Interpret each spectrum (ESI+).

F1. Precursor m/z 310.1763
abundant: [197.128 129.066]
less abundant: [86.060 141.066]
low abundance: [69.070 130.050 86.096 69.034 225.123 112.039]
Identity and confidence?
Ion formula probably C15H24N3O4+. Class: Carboxylic acids and derivatives. Confidence 0.73. Retention time: 187 s.
Assigned peaks: 197.128 = C10H17N2O2+; 141.066 = C6H9N2O2+; 130.050 = C5H8NO3+; 129.066 = C5H9N2O2+; 86.096 = C5H12N+; 86.060 = C4H8NO+; 69.070 = C5H9+

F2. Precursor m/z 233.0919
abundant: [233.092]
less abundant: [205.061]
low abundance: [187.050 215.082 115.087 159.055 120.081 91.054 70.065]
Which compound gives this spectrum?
C12H12N2O3, seen as [M+H]+; assigned to nalidixic acid, CCn1cc(C(=O)O)c(=O)c2ccc(C)nc21. Class: Diazanaphthalenes. Confidence 0.93. Retention time: 196 s.
Chance of each structure for C12H12N2O3 [M+H]+: nalidixic acid, CCn1cc(C(=O)O)c(=O)c2ccc(C)nc21, p=0.93; something else, p=0.07
Assigned peaks: 233.092 = precursor; 215.082 = C12H11N2O2+ (H2O lost); 205.061 = C10H9N2O3+ (C2H4 lost); 187.050 = C10H7N2O2+ (C2H6O lost); 159.055 = C9H7N2O+ (C3H6O2 lost); 120.081 = C8H10N+

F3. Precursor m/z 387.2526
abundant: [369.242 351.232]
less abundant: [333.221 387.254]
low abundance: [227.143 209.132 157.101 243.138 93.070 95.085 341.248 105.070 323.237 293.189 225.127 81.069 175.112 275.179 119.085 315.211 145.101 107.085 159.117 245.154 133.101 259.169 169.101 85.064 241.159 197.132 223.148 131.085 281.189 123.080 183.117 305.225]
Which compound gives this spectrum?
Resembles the [M+H]+ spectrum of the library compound (CC(CCC(=O)O)C1CCC2C3C(=O)CC4CC(=O)CCC4(C)C3CCC12C, m/z 389.2686); the precursor differs by -H2. Ion C24H35O4+, neutral C24H34O4. Treat the relationship as a lead only. Retention time: 192 s.
Assigned peaks: 387.254 = precursor; 369.242 = C24H33O3+ (H2O lost); 351.232 = C24H31O2+ (2 H2O lost); 333.221 = C24H29O+ (3 H2O lost); 315.211 = C24H27+ (H8O4 lost); 293.189 = C21H25O+ (C3H10O3 lost); 281.189 = C20H25O+; 275.179 = C21H23+; 241.159 = C17H21O+; 227.143 = C16H19O+; 225.127 = C16H17O+; 223.148 = C17H19+; 209.132 = C16H17+; 197.132 = C15H17+; 183.117 = C14H15+; 175.112 = C12H15O+; 169.101 = C13H13+; 159.117 = C12H15+; 157.101 = C12H13+; 145.101 = C11H13+; 133.101 = C10H13+; 131.085 = C10H11+; 123.080 = C8H11O+; 119.085 = C9H11+; 107.085 = C8H11+; 105.070 = C8H9+; 95.085 = C7H11+; 93.070 = C7H9+

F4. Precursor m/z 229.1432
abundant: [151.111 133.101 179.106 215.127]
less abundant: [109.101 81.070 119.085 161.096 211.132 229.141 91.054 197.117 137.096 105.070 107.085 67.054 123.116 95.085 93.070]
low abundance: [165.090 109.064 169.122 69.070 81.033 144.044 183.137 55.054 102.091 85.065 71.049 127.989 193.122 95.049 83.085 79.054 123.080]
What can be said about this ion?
Level 3: related to the [M+H]+ ion of 10-Methoxy-10-oxodecanoic acid, COC(=O)CCCCCCCCC(=O)O, with +C (+12.0000 Da). Ion C12H21O4+, neutral C12H20O4. Treat the relationship as a lead only. Retention time: 189 s.
Assigned peaks: 229.141 = precursor; 215.127 = C11H19O4+ (CH2 lost); 197.117 = C11H17O3+ (CH4O lost); 183.137 = C11H19O2+ (CH2O2 lost); 179.106 = C11H15O2+ (CH6O2 lost); 161.096 = C11H13O+ (CH8O3 lost); 151.111 = C10H15O+ (C2H6O3 lost); 133.101 = C10H13+ (C2H8O4 lost); 123.116 = C9H15+; 119.085 = C9H11+; 109.101 = C8H13+; 109.064 = C7H9O+; 107.085 = C8H11+; 105.070 = C8H9+; 95.085 = C7H11+; 95.049 = C6H7O+; 93.070 = C7H9+; 91.054 = C7H7+; 85.065 = C5H9O+; 83.085 = C6H11+; 81.070 = C6H9+; 81.033 = C5H5O+; 79.054 = C6H7+; 71.049 = C4H7O+; 69.070 = C5H9+; 67.054 = C5H7+; 55.054 = C4H7+

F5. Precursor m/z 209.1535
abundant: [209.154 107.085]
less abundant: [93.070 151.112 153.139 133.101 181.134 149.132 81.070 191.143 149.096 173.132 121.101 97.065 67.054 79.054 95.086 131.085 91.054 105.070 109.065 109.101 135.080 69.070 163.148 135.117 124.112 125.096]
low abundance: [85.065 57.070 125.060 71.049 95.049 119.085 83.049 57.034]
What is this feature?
Composition C13H21O2+; not identified further. Confidence 1.00. Retention time: 197 s.
Assigned peaks: 209.154 = precursor; 191.143 = C13H19O+ (H2O lost); 173.132 = C13H17+ (2 H2O lost); 163.148 = C12H19+ (CH2O2 lost); 151.112 = C10H15O+ (C3H6O lost); 149.132 = C11H17+ (C2H4O2 lost); 149.096 = C10H13O+ (C3H8O lost); 135.117 = C10H15+ (C3H6O2 lost); 135.080 = C9H11O+ (C4H10O lost); 133.101 = C10H13+ (C3H8O2 lost); 131.085 = C10H11+ (C3H10O2 lost); 125.096 = C8H13O+ (C5H8O lost); 125.060 = C7H9O2+ (C6H12 lost); 121.101 = C9H13+ (C4H8O2 lost); 119.085 = C9H11+ (C4H10O2 lost); 109.101 = C8H13+; 109.065 = C7H9O+; 107.085 = C8H11+; 105.070 = C8H9+; 97.065 = C6H9O+; 95.086 = C7H11+; 95.049 = C6H7O+; 93.070 = C7H9+; 91.054 = C7H7+; 85.065 = C5H9O+; 83.049 = C5H7O+; 81.070 = C6H9+; 79.054 = C6H7+; 71.049 = C4H7O+; 69.070 = C5H9+; 67.054 = C5H7+; 57.070 = C4H9+; 57.034 = C3H5O+

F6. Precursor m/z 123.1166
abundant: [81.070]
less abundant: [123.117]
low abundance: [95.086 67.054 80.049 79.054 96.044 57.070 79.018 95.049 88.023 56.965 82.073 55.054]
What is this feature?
Composition C9H15+; not identified further. Possibly formed in the source. Confidence 1.00. Retention time: 187 s.
Assigned peaks: 123.117 = precursor; 95.086 = C7H11+ (C2H4 lost); 81.070 = C6H9+ (C3H6 lost); 79.054 = C6H7+ (C3H8 lost); 67.054 = C5H7+ (C4H8 lost); 57.070 = C4H9+ (C5H6 lost)

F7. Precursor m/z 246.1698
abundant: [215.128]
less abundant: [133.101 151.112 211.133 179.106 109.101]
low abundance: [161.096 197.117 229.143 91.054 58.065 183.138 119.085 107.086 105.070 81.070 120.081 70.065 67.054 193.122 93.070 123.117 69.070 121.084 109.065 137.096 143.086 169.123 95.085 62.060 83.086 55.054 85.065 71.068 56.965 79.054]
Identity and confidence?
Composition C12H24NO4+; not identified further. Confidence 1.00. Retention time: 194 s.
Assigned peaks: 229.143 = C12H21O4+ (NH3 lost); 215.128 = C11H19O4+ (CH5N lost); 211.133 = C12H19O3+ (H2O + NH3 lost); 197.117 = C11H17O3+ (CH7NO lost); 193.122 = C12H17O2+ (2 H2O + NH3 lost); 183.138 = C11H19O2+ (CH5NO2 lost); 179.106 = C11H15O2+ (CH9NO2 lost); 161.096 = C11H13O+ (CH11NO3 lost); 151.112 = C10H15O+ (C2H9NO3 lost); 133.101 = C10H13+; 123.117 = C9H15+; 119.085 = C9H11+; 109.101 = C8H13+; 107.086 = C8H11+; 105.070 = C8H9+; 93.070 = C7H9+; 91.054 = C7H7+; 81.070 = C6H9+; 67.054 = C5H7+

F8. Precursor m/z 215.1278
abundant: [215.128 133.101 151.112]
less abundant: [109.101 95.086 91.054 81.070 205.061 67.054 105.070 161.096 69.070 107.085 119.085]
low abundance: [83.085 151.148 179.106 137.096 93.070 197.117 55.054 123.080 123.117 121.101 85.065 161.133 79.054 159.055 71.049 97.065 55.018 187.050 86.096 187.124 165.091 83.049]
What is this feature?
Composition C11H19O4+; not identified further. Confidence 1.00. Retention time: 194 s.
Assigned peaks: 215.128 = precursor; 197.117 = C11H17O3+ (H2O lost); 179.106 = C11H15O2+ (2 H2O lost); 165.091 = C10H13O2+ (CH6O2 lost); 161.096 = C11H13O+ (3 H2O lost); 151.112 = C10H15O+ (CH2O2 + H2O lost); 137.096 = C9H13O+ (C2H6O3 lost); 133.101 = C10H13+ (CH6O4 lost); 123.117 = C9H15+ (C2H4O4 lost); 123.080 = C8H11O+ (C3H8O3 lost); 121.101 = C9H13+ (C2H6O4 lost); 119.085 = C9H11+ (C2H8O4 lost); 109.101 = C8H13+; 107.085 = C8H11+; 105.070 = C8H9+; 97.065 = C6H9O+; 95.086 = C7H11+; 93.070 = C7H9+; 91.054 = C7H7+; 85.065 = C5H9O+; 83.085 = C6H11+; 83.049 = C5H7O+; 81.070 = C6H9+; 79.054 = C6H7+; 71.049 = C4H7O+; 69.070 = C5H9+; 67.054 = C5H7+; 55.054 = C4H7+; 55.018 = C3H3O+

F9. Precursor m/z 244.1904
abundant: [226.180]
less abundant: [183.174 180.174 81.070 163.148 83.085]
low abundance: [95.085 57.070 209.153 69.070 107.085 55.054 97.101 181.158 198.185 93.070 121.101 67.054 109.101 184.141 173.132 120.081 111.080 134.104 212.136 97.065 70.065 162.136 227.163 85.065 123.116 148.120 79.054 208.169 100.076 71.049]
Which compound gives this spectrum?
Composition C13H26NO3+; not identified further. Class: Fatty Acyls. Confidence 1.00. Retention time: 188 s.
Assigned peaks: 226.180 = C13H24NO2+ (H2O lost); 209.153 = C13H21O2+ (H2O + NH3 lost); 198.185 = C12H24NO+ (CH2O2 lost); 183.174 = C12H23O+ (CH3NO2 lost); 181.158 = C12H21O+ (CH5NO2 lost); 180.174 = C12H22N+ (CH2O2 + H2O lost); 173.132 = C13H17+ (H9NO3 lost); 163.148 = C12H19+ (CH7NO3 lost); 123.116 = C9H15+; 121.101 = C9H13+; 120.081 = C8H10N+; 111.080 = C7H11O+; 109.101 = C8H13+; 107.085 = C8H11+; 97.101 = C7H13+; 97.065 = C6H9O+; 95.085 = C7H11+; 93.070 = C7H9+; 85.065 = C5H9O+; 83.085 = C6H11+; 81.070 = C6H9+; 70.065 = C4H8N+; 69.070 = C5H9+; 67.054 = C5H7+; 57.070 = C4H9+; 55.054 = C4H7+

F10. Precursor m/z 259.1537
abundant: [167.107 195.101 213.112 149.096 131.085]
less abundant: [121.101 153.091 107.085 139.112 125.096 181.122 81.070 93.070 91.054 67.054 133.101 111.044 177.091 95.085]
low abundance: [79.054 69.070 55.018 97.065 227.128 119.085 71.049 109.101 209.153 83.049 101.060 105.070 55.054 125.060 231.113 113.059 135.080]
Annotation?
Ion C13H23O5+, likely [M+H]+ of C13H22O5; structure open. Confidence 0.96. Retention time: 193 s.
Chance of each structure for C13H22O5 [M+H]+: dimethyl 4-oxoundecanedioate, COC(=O)CCCCCCC(=O)CCC(=O)OC, p=0.13; something else, p=0.87
Assigned peaks: 227.128 = C12H19O4+ (CH4O lost); 213.112 = C11H17O4+ (C2H6O lost); 195.101 = C11H15O3+ (C2H8O2 lost); 181.122 = C11H17O2+ (C2H6O3 lost); 177.091 = C11H13O2+ (C2H10O3 lost); 167.107 = C10H15O2+ (C3H8O3 lost); 153.091 = C9H13O2+; 149.096 = C10H13O+; 139.112 = C9H15O+; 135.080 = C9H11O+; 133.101 = C10H13+; 131.085 = C10H11+; 125.096 = C8H13O+; 125.060 = C7H9O2+; 121.101 = C9H13+; 119.085 = C9H11+; 113.059 = C6H9O2+; 111.044 = C6H7O2+; 109.101 = C8H13+; 107.085 = C8H11+; 105.070 = C8H9+; 101.060 = C5H9O2+; 97.065 = C6H9O+; 95.085 = C7H11+; 93.070 = C7H9+; 91.054 = C7H7+; 83.049 = C5H7O+; 81.070 = C6H9+; 79.054 = C6H7+; 71.049 = C4H7O+; 69.070 = C5H9+; 67.054 = C5H7+; 55.054 = C4H7+; 55.018 = C3H3O+

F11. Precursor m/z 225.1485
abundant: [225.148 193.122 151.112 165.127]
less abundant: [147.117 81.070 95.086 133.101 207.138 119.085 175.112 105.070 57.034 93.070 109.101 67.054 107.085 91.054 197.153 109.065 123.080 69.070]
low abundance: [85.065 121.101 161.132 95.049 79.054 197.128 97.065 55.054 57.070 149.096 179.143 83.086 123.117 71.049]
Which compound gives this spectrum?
Composition C13H21O3+; not identified further. Confidence 1.00. Retention time: 198 s.
Assigned peaks: 225.148 = precursor; 207.138 = C13H19O2+ (H2O lost); 197.153 = C12H21O2+ (CO lost); 193.122 = C12H17O2+ (CH4O lost); 179.143 = C12H19O+ (CH2O2 lost); 175.112 = C12H15O+ (CH6O2 lost); 165.127 = C11H17O+ (C2H4O2 lost); 161.132 = C12H17+ (CH2O2 + H2O lost); 151.112 = C10H15O+ (C3H6O2 lost); 149.096 = C10H13O+ (C3H8O2 lost); 147.117 = C11H15+ (C2H6O3 lost); 133.101 = C10H13+ (C3H8O3 lost); 123.117 = C9H15+; 123.080 = C8H11O+; 121.101 = C9H13+; 119.085 = C9H11+; 109.101 = C8H13+; 109.065 = C7H9O+; 107.085 = C8H11+; 105.070 = C8H9+; 97.065 = C6H9O+; 95.086 = C7H11+; 95.049 = C6H7O+; 93.070 = C7H9+; 91.054 = C7H7+; 85.065 = C5H9O+; 83.086 = C6H11+; 81.070 = C6H9+; 79.054 = C6H7+; 71.049 = C4H7O+; 69.070 = C5H9+; 67.054 = C5H7+; 57.070 = C4H9+; 57.034 = C3H5O+; 55.054 = C4H7+

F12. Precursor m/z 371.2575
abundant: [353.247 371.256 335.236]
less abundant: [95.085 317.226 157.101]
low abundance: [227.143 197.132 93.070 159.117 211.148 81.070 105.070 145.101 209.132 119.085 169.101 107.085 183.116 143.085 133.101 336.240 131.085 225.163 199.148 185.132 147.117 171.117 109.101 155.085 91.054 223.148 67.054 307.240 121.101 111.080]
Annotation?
Composition C24H35O3+; not identified further. Class: Steroids and steroid derivatives. Confidence 1.00. Retention time: 189 s.
Assigned peaks: 371.256 = precursor; 353.247 = C24H33O2+ (H2O lost); 335.236 = C24H31O+ (2 H2O lost); 317.226 = C24H29+ (3 H2O lost); 227.143 = C16H19O+; 225.163 = C17H21+; 223.148 = C17H19+; 211.148 = C16H19+; 209.132 = C16H17+; 199.148 = C15H19+; 197.132 = C15H17+; 185.132 = C14H17+; 183.116 = C14H15+; 171.117 = C13H15+; 169.101 = C13H13+; 159.117 = C12H15+; 157.101 = C12H13+; 155.085 = C12H11+; 147.117 = C11H15+; 145.101 = C11H13+; 143.085 = C11H11+; 133.101 = C10H13+; 131.085 = C10H11+; 121.101 = C9H13+; 119.085 = C9H11+; 111.080 = C7H11O+; 109.101 = C8H13+; 107.085 = C8H11+; 105.070 = C8H9+; 95.085 = C7H11+; 93.070 = C7H9+; 91.054 = C7H7+; 81.070 = C6H9+; 67.054 = C5H7+

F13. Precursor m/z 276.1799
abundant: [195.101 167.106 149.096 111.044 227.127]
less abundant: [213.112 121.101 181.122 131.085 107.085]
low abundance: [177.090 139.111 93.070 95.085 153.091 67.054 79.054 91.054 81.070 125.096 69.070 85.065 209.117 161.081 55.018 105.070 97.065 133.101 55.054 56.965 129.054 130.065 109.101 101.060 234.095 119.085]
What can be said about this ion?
Ion C13H26NO5+, likely [M+NH4]+ of C13H22O5; structure open. Confidence 0.97. Retention time: 191 s.
Chance of each structure for C13H22O5 [M+NH4]+: dimethyl 4-oxoundecanedioate, COC(=O)CCCCCCC(=O)CCC(=O)OC, p=0.43; dimethyl 6-oxoundecanedioate, COC(=O)CCCCC(=O)CCCCC(=O)OC, p=0.09; dimethyl 5-oxoundecanedioate, COC(=O)CCCCCC(=O)CCCC(=O)OC, p=0.06; dimethyl 2-(4-oxobutyl)heptanedioate, COC(=O)CCCCC(CCCC=O)C(=O)OC, p=0.06; something else, p=0.36
Assigned peaks: 227.127 = C12H19O4+ (CH7NO lost); 213.112 = C11H17O4+ (C2H9NO lost); 209.117 = C12H17O3+ (CH9NO2 lost); 195.101 = C11H15O3+ (C2H11NO2 lost); 181.122 = C11H17O2+ (C2H9NO3 lost); 177.090 = C11H13O2+ (C2H13NO3 lost); 167.106 = C10H15O2+; 161.081 = C7H13O4+; 149.096 = C10H13O+; 139.111 = C9H15O+; 131.085 = C10H11+; 125.096 = C8H13O+; 121.101 = C9H13+; 111.044 = C6H7O2+; 107.085 = C8H11+; 95.085 = C7H11+; 93.070 = C7H9+; 91.054 = C7H7+; 85.065 = C5H9O+; 81.070 = C6H9+; 79.054 = C6H7+; 69.070 = C5H9+; 67.054 = C5H7+

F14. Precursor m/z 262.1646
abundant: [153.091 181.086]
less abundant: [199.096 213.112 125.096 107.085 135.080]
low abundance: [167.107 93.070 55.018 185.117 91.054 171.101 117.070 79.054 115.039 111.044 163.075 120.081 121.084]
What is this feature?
Ion C12H24NO5+, likely [M+NH4]+ of C12H20O5; structure open. Confidence 0.98. Retention time: 186 s.
Chance of each structure for C12H20O5 [M+NH4]+: dimethyl 4-oxodecanedioate, COC(=O)CCCCCC(=O)CCC(=O)OC, p=0.42; dimethyl 5-oxodecanedioate, COC(=O)CCCCC(=O)CCCC(=O)OC, p=0.04; something else, p=0.54
Assigned peaks: 213.112 = C11H17O4+ (CH7NO lost); 199.096 = C10H15O4+ (C2H9NO lost); 185.117 = C10H17O3+ (C2H7NO2 lost); 181.086 = C10H13O3+ (C2H11NO2 lost); 171.101 = C9H15O3+ (C3H9NO2 lost); 167.107 = C10H15O2+ (C2H9NO3 lost); 153.091 = C9H13O2+; 135.080 = C9H11O+; 125.096 = C8H13O+; 107.085 = C8H11+; 93.070 = C7H9+; 91.054 = C7H7+; 55.018 = C3H3O+

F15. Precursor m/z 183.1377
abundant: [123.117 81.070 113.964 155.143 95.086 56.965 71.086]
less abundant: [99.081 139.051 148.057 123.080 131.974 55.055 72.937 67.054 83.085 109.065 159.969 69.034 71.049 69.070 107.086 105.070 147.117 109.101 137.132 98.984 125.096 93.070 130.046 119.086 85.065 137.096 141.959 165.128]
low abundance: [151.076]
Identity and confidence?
Composition C11H19O2+; not identified further. Confidence 1.00. Retention time: 185 s.
Assigned peaks: 165.128 = C11H17O+ (H2O lost); 155.143 = C10H19O+ (CO lost); 147.117 = C11H15+ (2 H2O lost); 137.132 = C10H17+ (CH2O2 lost); 137.096 = C9H13O+ (C2H6O lost); 125.096 = C8H13O+ (C3H6O lost); 123.117 = C9H15+ (C2H4O2 lost); 123.080 = C8H11O+ (C3H8O lost); 119.086 = C9H11+ (C2H8O2 lost); 109.101 = C8H13+ (C3H6O2 lost); 109.065 = C7H9O+ (C4H10O lost); 107.086 = C8H11+ (C3H8O2 lost); 105.070 = C8H9+ (C3H10O2 lost); 99.081 = C6H11O+ (C5H8O lost); 95.086 = C7H11+ (C4H8O2 lost); 93.070 = C7H9+ (C4H10O2 lost); 85.065 = C5H9O+ (C6H10O lost); 83.085 = C6H11+; 81.070 = C6H9+; 71.086 = C5H11+; 71.049 = C4H7O+; 69.070 = C5H9+; 69.034 = C4H5O+; 67.054 = C5H7+; 55.055 = C4H7+

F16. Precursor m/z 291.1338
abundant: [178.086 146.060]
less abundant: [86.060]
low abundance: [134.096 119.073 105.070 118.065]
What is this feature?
Ion C15H19N2O4+, likely [M+H]+ of C15H18N2O4; structure open. Class: Carboxylic acids and derivatives. Confidence 0.93. Retention time: 185 s.
Assigned peaks: 178.086 = C10H12NO2+; 146.060 = C9H8NO+; 134.096 = C9H12N+; 86.060 = C4H8NO+

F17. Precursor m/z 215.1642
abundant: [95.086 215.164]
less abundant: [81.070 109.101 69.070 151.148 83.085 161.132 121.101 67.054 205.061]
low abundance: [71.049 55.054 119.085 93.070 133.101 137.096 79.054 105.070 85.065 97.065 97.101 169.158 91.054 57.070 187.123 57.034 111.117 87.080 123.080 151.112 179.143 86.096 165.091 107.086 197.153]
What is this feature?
Level 3: related to the [M+H-H2O]+ ion of Dodecanedioic acid, O=C(O)CCCCCCCCCCC(=O)O, with +H2 (+2.0157 Da). That gives C12H23O3+. Suggests two more hydrogens (a reduced form). The scaffold is a hypothesis. Retention time: 198 s.
Assigned peaks: 215.164 = precursor; 169.158 = C11H21O+ (CH2O2 lost); 161.132 = C12H17+ (3 H2O lost); 151.148 = C11H19+ (CH2O2 + H2O lost); 151.112 = C10H15O+ (C2H8O2 lost); 133.101 = C10H13+ (C2H10O3 lost); 121.101 = C9H13+ (C3H10O3 lost); 119.085 = C9H11+ (C3H12O3 lost); 111.117 = C8H15+; 109.101 = C8H13+; 107.086 = C8H11+; 105.070 = C8H9+; 97.101 = C7H13+; 97.065 = C6H9O+; 95.086 = C7H11+; 93.070 = C7H9+; 91.054 = C7H7+; 87.080 = C5H11O+; 85.065 = C5H9O+; 83.085 = C6H11+; 81.070 = C6H9+; 79.054 = C6H7+; 71.049 = C4H7O+; 69.070 = C5H9+; 67.054 = C5H7+; 57.070 = C4H9+; 57.034 = C3H5O+; 55.054 = C4H7+

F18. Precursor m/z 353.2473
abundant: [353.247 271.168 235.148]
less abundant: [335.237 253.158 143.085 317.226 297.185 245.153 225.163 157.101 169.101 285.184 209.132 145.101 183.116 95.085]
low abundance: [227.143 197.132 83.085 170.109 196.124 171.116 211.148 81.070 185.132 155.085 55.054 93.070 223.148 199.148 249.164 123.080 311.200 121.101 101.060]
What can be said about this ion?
Composition C24H33O2+; not identified further. Class: Steroids and steroid derivatives. Confidence 0.99. Retention time: 189 s.
Assigned peaks: 353.247 = precursor; 335.237 = C24H31O+ (H2O lost); 317.226 = C24H29+ (2 H2O lost); 311.200 = C21H27O2+ (C3H6 lost); 297.185 = C20H25O2+ (C4H8 lost); 285.184 = C19H25O2+ (C5H8 lost); 271.168 = C18H23O2+ (C6H10 lost); 253.158 = C18H21O+; 249.164 = C19H21+; 245.153 = C16H21O2+; 235.148 = C18H19+; 227.143 = C16H19O+; 225.163 = C17H21+; 223.148 = C17H19+; 211.148 = C16H19+; 209.132 = C16H17+; 199.148 = C15H19+; 197.132 = C15H17+; 196.124 = C15H16+•; 185.132 = C14H17+; 183.116 = C14H15+; 171.116 = C13H15+; 170.109 = C13H14+•; 169.101 = C13H13+; 157.101 = C12H13+; 155.085 = C12H11+; 145.101 = C11H13+; 143.085 = C11H11+; 123.080 = C8H11O+; 121.101 = C9H13+; 101.060 = C5H9O2+; 95.085 = C7H11+; 93.070 = C7H9+; 83.085 = C6H11+; 81.070 = C6H9+; 55.054 = C4H7+

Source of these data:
Sample origin: Labrenzia alba
Acquired on: Q Exactive Plus
Study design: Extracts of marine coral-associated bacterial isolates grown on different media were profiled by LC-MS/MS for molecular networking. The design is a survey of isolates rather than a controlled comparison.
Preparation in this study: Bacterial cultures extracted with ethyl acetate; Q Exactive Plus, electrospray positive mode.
Sample metadata: method: Q Exactive Plus, positive ESI; material: bacterial culture extract from marine coral isolate; extract: ethyl acetate
Dataset: 18 Bacterial Strains 03092020
